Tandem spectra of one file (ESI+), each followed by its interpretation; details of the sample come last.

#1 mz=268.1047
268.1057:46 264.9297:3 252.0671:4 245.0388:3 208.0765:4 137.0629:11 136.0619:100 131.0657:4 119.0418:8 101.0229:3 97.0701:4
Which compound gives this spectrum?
C10H14N5O4+; most likely C10H13N5O4 as [M+H]+. No structure assigned. Class: Purine nucleosides. Confidence 0.90. RT = 0.5 min.
Peaks: 136.0619 C5H6N5+; 268.1057 C10H14N5O4+ precursor
Candidates for C10H13N5O4 [M+H]+, with the chance of each: Adenosine, Nc1ncnc2c1ncn2C1OC(CO)C(O)C1O: 21%; 2-(6-aminopurin-9-yl)-5-methoxyoxolane-3,4-diol, COC1OC(n2cnc3c(N)ncnc32)C(O)C1O: 5%; other: 74%

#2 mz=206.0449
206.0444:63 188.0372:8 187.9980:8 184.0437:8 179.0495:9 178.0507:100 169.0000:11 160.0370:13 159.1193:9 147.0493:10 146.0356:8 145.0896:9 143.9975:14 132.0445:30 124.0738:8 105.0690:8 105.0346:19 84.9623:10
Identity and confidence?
C10H8NO4+; most likely C10H7NO4 as [M+H]+. No structure assigned. Confidence 0.90. RT = 1.4 min.
Peaks: 105.0346 C7H5O+; 132.0445 C8H6NO+; 178.0507 C9H8NO3+; 206.0444 C10H8NO4+ precursor
Candidates for C10H7NO4 [M+H]+, with the chance of each: xanthurenic acid, O=C(O)c1cc(O)c2cccc(O)c2n1: 25%; 6-hydroxykynurenic acid, O=C(O)c1cc(=O)c2cc(O)ccc2[nH]1: 5%; other: 70%

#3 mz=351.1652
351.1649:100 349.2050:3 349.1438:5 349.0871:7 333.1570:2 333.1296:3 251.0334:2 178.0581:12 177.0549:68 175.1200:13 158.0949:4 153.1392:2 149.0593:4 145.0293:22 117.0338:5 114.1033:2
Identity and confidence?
C16H23N4O5+; most likely C16H22N4O5 as [M+H]+. No structure assigned. Class: Carboxylic acids and derivatives. Confidence 0.95. RT = 1.6 min.
Peaks: 117.0338 C8H5O+; 145.0293 C9H5O2+; 149.0593 C9H9O2+; 158.0949 C11H12N+; 177.0549 C10H9O3+; 351.1649 C16H23N4O5+ precursor
Candidates for C16H22N4O5 [M+H]+, with the chance of each: COc1cc(C=CC(=O)NC(CCCNC(=N)N)C(=O)O)ccc1O (in silico): 20%; COc1ccc(C=CC(=O)NC(CCCN=C(N)N)C(=O)O)cc1O: 6%; other: 74%

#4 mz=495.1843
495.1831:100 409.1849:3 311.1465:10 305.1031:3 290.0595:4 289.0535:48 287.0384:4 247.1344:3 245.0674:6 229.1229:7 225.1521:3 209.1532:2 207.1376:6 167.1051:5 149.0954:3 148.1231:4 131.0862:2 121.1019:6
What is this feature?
C22H32NaO11+; most likely C22H32O11 as [M+Na]+. No structure assigned. Confidence 0.96. RT = 2.2 min.
Peaks: 121.1019 C9H13+; 131.0862 C10H11+; 149.0954 C10H13O+; 207.1376 C13H19O2+; 209.1532 C13H21O2+; 229.1229 C15H17O2+; 245.0674 C10H13O7+; 247.1344 C15H19O3+; 305.1031 C16H17O6+; 495.1831 C22H32NaO11+ precursor

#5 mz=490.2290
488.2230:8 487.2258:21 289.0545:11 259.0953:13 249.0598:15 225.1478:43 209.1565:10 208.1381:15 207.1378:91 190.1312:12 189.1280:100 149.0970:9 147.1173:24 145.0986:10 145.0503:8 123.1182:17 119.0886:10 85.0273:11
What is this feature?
C22H36NO11+; most likely C22H32O11 as [M+NH4]+. No structure assigned. Confidence 0.94. RT = 2.2 min.
Peaks: 85.0273 C4H5O2+; 123.1182 C9H15+; 145.0503 C6H9O4+; 147.1173 C11H15+; 149.0970 C10H13O+; 189.1280 C13H17O+; 207.1378 C13H19O2+; 225.1478 C13H21O3+; 249.0598 C9H13O8+; 259.0953 C15H15O4+; 289.0545 C11H13O9+

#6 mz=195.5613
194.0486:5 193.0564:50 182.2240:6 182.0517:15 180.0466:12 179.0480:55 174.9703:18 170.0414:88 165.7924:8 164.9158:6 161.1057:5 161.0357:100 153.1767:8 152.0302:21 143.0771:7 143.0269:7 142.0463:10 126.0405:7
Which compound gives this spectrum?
No confident match or formula. RT = 5.5 min

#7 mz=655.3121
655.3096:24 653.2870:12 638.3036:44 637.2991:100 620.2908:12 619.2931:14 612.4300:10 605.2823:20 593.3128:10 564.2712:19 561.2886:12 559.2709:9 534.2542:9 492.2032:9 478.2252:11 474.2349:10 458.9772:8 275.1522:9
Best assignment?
The ion is C37H43N4O7+. Confidence 0.92. RT = 9.0 min.
Peaks: 593.3128 C36H41N4O4+; 619.2931 C37H39N4O5+; 637.2991 C37H41N4O6+; 655.3096 C37H43N4O7+ precursor

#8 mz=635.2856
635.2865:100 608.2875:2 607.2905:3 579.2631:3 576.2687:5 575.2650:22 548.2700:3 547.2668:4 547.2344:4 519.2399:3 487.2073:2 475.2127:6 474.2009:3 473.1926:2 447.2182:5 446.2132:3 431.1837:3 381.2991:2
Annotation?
C37H39N4O6+; most likely C37H38N4O6 as [M+H]+. No structure assigned. Class: Tetrapyrroles and derivatives. Confidence 0.92. RT = 10.4 min.
Peaks: 446.2132 C31H28NO2+; 474.2009 C27H28N3O5+; 487.2073 C30H31O6+; 519.2399 C32H31N4O3+; 547.2344 C33H31N4O4+; 575.2650 C35H35N4O4+; 579.2631 C34H35N4O5+; 607.2905 C36H39N4O5+; 635.2865 C37H39N4O6+ precursor

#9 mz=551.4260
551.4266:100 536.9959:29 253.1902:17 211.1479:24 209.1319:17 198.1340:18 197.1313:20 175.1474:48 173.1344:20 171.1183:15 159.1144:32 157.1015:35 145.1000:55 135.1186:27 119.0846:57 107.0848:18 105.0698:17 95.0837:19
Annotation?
The ion is C40H55O+. Class: Prenol lipids. Confidence 0.97. RT = 11.4 min.
Peaks: 105.0698 C8H9+; 107.0848 C8H11+; 119.0846 C9H11+; 145.1000 C11H13+; 157.1015 C12H13+; 171.1183 C13H15+; 175.1474 C13H19+; 197.1313 C15H17+; 209.1319 C16H17+; 211.1479 C16H19+; 551.4266 C40H55O+ precursor

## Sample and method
Organism or sample type: Citrus sinensis
MS platform: maXis 4G
Preparation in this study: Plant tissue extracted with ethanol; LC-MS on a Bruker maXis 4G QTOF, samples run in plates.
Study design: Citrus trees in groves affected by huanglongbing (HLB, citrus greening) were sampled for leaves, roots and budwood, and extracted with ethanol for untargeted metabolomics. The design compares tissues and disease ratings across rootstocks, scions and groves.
Material: Leaf
Genotype: rootstock: Sour Orange
Health: Sick
Hlb disease rating: 4
Strain: Parson Brown
Dataset: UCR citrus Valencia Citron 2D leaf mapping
